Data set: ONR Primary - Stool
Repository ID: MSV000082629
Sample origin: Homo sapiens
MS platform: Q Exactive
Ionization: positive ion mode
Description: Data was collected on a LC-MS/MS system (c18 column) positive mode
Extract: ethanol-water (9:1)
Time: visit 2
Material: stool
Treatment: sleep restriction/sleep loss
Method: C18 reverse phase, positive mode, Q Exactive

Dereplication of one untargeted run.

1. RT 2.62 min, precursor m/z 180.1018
ions = [(55.0547, 11.49, "C4H7+"), (59.0496, 2.15, "C3H7O+"), (80.0496, 36.74, "C5H6N+"), (83.0490, 7.18, "C5H7O+"), (93.0700, 3.41, "C7H9+"), (94.0650, 2.75, "C6H8N+"), (95.0492, 3.88, "C6H7O+"), (97.0646, 2.06, "C6H9O+"), (99.0437, 2.31, "C5H7O2+"), (101.0596, 22.68, "C5H9O2+"), (106.0652, 1.93, "C7H8N+"), (107.0856, 2.38, "C8H11+"), (120.0806, 7.31, "C8H10N+"), (121.1010, 6.73, "C9H13+"), (134.0963, 2.60, "C9H12N+"), (135.0803, 7.14, "C9H11O+"), (137.0600, 2.21, "C8H9O2+"), (150.0913, 35.28, "C9H12NO+"), (162.0901, 1.97), (163.0748, 2.82, "C10H11O2+"), (163.1117, 8.20), (180.1018, 100.00, "precursor")]
Annotation: Composition C10H14NO2+; not identified further. Estimated probability 0.99.

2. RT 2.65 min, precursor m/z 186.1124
ions = [(55.0547, 5.35, "C4H7+"), (83.0856, 13.42, "C6H11+"), (126.0913, 100.00, "C7H12NO+"), (127.0946, 4.36), (186.1124, 29.25, "precursor")]
Annotation: Composition C9H16NO3+; not identified further. Estimated probability 0.99.

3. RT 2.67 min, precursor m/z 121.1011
ions = [(55.0547, 5.02, "C4H7+"), (67.0545, 35.94, "C5H7+"), (79.0544, 78.56, "C6H7+"), (80.0578, 2.64), (91.0542, 6.25, "C7H7+"), (93.0698, 92.87, "C7H9+"), (94.0732, 3.49), (97.0075, 2.63), (105.0698, 4.34, "C8H9+"), (116.9657, 1.90), (121.1011, 100.00, "precursor")]
Annotation: Composition C9H13+; not identified further. Estimated probability 1.00.

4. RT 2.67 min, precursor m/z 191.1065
ions = [(67.0547, 11.51, "C5H7+"), (79.0543, 8.44, "C6H7+"), (81.0699, 2.72), (91.0543, 10.33, "C7H7+"), (93.0698, 14.17, "C7H9+"), (105.0699, 8.22, "C8H9+"), (107.0490, 2.34), (107.0854, 13.83, "C8H11+"), (117.0699, 9.80, "C9H9+"), (119.0855, 17.53, "C9H11+"), (121.1013, 11.85, "C9H13+"), (129.0695, 6.40, "C10H9+"), (131.0855, 63.43, "C10H11+"), (132.0893, 2.51), (135.1167, 29.59, "C10H15+"), (145.0650, 5.15, "C10H9O+"), (145.1012, 49.56, "C11H13+"), (147.0805, 15.92, "C10H11O+"), (149.0961, 41.33, "C10H13O+"), (163.1117, 100.00, "C11H15O+"), (173.0961, 21.81, "C12H13O+"), (191.1065, 76.17, "precursor")]
Annotation: Composition C12H15O2+; not identified further. Estimated probability 1.00.

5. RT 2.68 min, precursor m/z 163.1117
ions = [(67.0546, 5.04, "C5H7+"), (79.0543, 15.58, "C6H7+"), (81.0700, 6.92, "C6H9+"), (91.0541, 6.53, "C7H7+"), (93.0698, 23.79, "C7H9+"), (97.0648, 2.01, "C6H9O+"), (105.0696, 3.48, "C8H9+"), (107.0490, 3.17, "C7H7O+"), (107.0854, 19.35, "C8H11+"), (116.9660, 1.72), (117.0699, 4.93, "C9H9+"), (119.0854, 30.54, "C9H11+"), (120.0887, 1.85), (121.0647, 2.00, "C8H9O+"), (121.1011, 5.09, "C9H13+"), (135.0805, 1.71, "C9H11O+"), (135.1167, 39.89, "C10H15+"), (136.0756, 20.00), (136.1200, 2.37), (139.9822, 2.38), (145.1011, 14.73, "C11H13+"), (163.1117, 100.00, "precursor")]
Annotation: Composition C11H15O+; not identified further. Estimated probability 1.00.

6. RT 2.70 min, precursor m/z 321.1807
ions = [(124.0756, 7.96, "C7H10NO+"), (136.0755, 6.40, "C8H10NO+"), (148.0766, 3.96, "C9H10NO+"), (166.0861, 12.34, "C9H12NO2+"), (180.1018, 14.15, "C10H14NO2+"), (204.0429, 7.38), (243.1494, 38.62, "C15H19N2O+"), (244.1537, 3.95), (255.1222, 4.82), (285.1599, 12.59, "C17H21N2O2+"), (303.1697, 98.10, "C17H23N2O3+"), (304.1746, 4.98), (321.1806, 100.00, "precursor")]
Annotation: Formula C17H24N2O4 ([M+H]+), rings plus double bonds: 7. No structure assigned.

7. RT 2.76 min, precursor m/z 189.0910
ions = [(91.0542, 9.20, "C7H7+"), (105.0697, 17.48, "C8H9+"), (119.0754, 4.61), (119.0852, 7.15, "C9H11+"), (128.0623, 6.09), (128.8371, 4.10), (129.0702, 5.00, "C10H9+"), (131.0860, 5.36, "C10H11+"), (133.0648, 5.59, "C9H9O+"), (133.1012, 8.68, "C10H13+"), (143.0853, 28.20, "C11H11+"), (145.1011, 6.62, "C11H13+"), (147.0806, 18.76, "C10H11O+"), (161.0588, 4.96, "C10H9O2+"), (161.0959, 100.00, "C11H13O+"), (162.0551, 7.10), (162.0999, 4.83), (171.0804, 10.24, "C12H11O+"), (171.1168, 5.24), (189.0909, 78.17, "precursor")]
Annotation: Composition C12H13O2+; not identified further. Estimated probability 1.00.

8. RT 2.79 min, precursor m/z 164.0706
ions = [(67.0545, 4.72, "C5H7+"), (79.0544, 15.31, "C6H7+"), (81.0699, 6.51, "C6H9+"), (91.0542, 12.25, "C7H7+"), (93.0698, 21.69, "C7H9+"), (94.0731, 2.33), (105.0698, 5.83, "C8H9+"), (107.0855, 17.43), (113.9636, 5.78), (117.0699, 2.15), (119.0854, 26.81), (120.0886, 2.13), (121.1007, 4.57), (131.0490, 4.28), (135.1166, 28.96), (136.0756, 100.00, "C8H10NO+"), (136.1201, 6.15), (137.0788, 4.01), (145.1010, 12.82), (164.0701, 22.33, "precursor")]
Annotation: Composition C9H10NO2+; not identified further. Estimated probability 0.98.
Possible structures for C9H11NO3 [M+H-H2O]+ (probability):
  Tyrosine, NC(Cc1ccc(O)cc1)C(=O)O 0.15
  2-(2-imino-6-oxocyclohexylidene)propanoic acid, CC(C(=O)O)=C1C(=N)CCCC1=O 0.05
  CC(=O)c1c(CO)cnc(C)c1O 0.04
  3-Hydroxyphenylalanine, NC(Cc1cccc(O)c1)C(=O)O 0.03
  other 0.73

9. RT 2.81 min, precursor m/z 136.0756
ions = [(53.0390, 3.88, "C4H5+"), (55.0548, 0.52), (65.0388, 0.60, "C5H5+"), (67.0545, 2.71, "C5H7+"), (79.0543, 3.91, "C6H7+"), (81.0699, 3.45, "C6H9+"), (91.0542, 14.16, "C7H7+"), (93.0573, 2.73), (93.0698, 13.04, "C7H9+"), (94.0734, 0.93), (95.0493, 3.58, "C6H7O+"), (95.0855, 0.61), (107.0489, 0.69, "C7H7O+"), (107.0856, 6.03), (108.0443, 0.87, "C6H6NO+"), (108.0809, 6.06, "C7H10N+"), (108.0879, 0.77), (109.0647, 3.22, "C7H9O+"), (122.0361, 0.58), (126.0550, 6.66), (136.0756, 100.00, "precursor")]
Annotation: Composition C8H10NO+; not identified further. Estimated probability 1.00.

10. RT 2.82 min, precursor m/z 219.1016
ions = [(129.0697, 19.32, "C10H9+"), (131.0859, 36.67, "C10H11+"), (133.1015, 3.84, "C10H13+"), (141.0703, 13.37, "C11H9+"), (145.1008, 5.55, "C11H13+"), (149.0961, 3.93, "C10H13O+"), (157.0649, 18.64, "C11H9O+"), (159.0803, 39.53, "C11H11O+"), (159.1172, 4.21), (169.0647, 7.47, "C12H9O+"), (173.1324, 6.54), (174.0676, 35.18, "C11H10O2+•"), (175.0750, 14.67, "C11H11O2+"), (186.0677, 8.17, "C12H10O2+•"), (187.0753, 16.72, "C12H11O2+"), (189.0910, 75.39, "C12H13O2+"), (191.0698, 4.42, "C11H11O3+"), (191.1072, 4.87, "C12H15O2+"), (201.0912, 38.96, "C13H13O2+"), (201.1273, 3.77), (210.0435, 8.76), (219.1011, 100.00, "precursor")]
Annotation: Composition C13H15O3+; not identified further. Estimated probability 1.00.

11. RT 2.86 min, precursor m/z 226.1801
ions = [(70.0655, 6.54, "C4H8N+"), (72.0809, 1.88), (83.0858, 1.74), (86.0600, 1.70), (87.0440, 9.03, "C4H7O2+"), (98.0600, 47.41, "C5H8NO+"), (116.0705, 80.03, "C5H10NO2+"), (126.0913, 3.71, "C7H12NO+"), (140.1430, 3.27, "C9H18N+"), (165.1020, 4.21), (166.0864, 21.06), (184.0966, 5.04), (208.0964, 8.08), (226.1801, 100.00, "precursor")]
Annotation: Composition C13H24NO2+; not identified further. Estimated probability 0.99.

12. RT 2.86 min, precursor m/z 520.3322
ions = [(87.0441, 8.24, "C4H7O2+"), (89.0597, 100.00, "C4H9O2+ (piece *CCOCCO)"), (107.0700, 2.29), (131.0704, 2.13, "C6H11O3+"), (133.0858, 54.59, "C6H13O3+ (piece *CCOCCOCCO)"), (177.1121, 13.83, "C8H17O4+ (piece *CCOCCOCCOCCO)"), (221.1389, 2.12, "C10H21O5+ (piece *CCOCCOCCOCCOCCO)"), (503.3044, 3.51, "C22H47O12+")]
Annotation: undecaethylene glycol, C22H46O12, [M+NH4]+, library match (level 2). SMILES OCCOCCOCCOCCOCCOCCOCCOCCOCCOCCOCCO
